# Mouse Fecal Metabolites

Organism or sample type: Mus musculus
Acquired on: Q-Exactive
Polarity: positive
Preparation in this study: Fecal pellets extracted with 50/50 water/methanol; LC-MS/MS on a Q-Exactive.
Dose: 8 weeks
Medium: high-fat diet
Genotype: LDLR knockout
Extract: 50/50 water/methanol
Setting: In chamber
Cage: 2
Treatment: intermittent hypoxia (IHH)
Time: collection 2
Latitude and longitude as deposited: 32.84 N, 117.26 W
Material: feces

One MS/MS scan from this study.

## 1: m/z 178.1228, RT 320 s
- ++++ [over 50%]: 178.123 [C11H16NO+ precursor]
- +++ [15 to 50%]: 58.066 [C3H8N+], 81.070 [C6H9+ loss of C5H7NO], 91.054 [C7H7+ loss of C4H9NO], 95.085 [C7H11+ loss of C4H5NO], 119.049 [C8H7O+ loss of C3H9N], 161.132
- ++ [4 to 15%]: 109.101 [C8H13+ loss of C3H3NO], 119.085 [C9H11+ loss of C2H5NO], 155.975
Identity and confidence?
Composition C11H16NO+; not identified further.
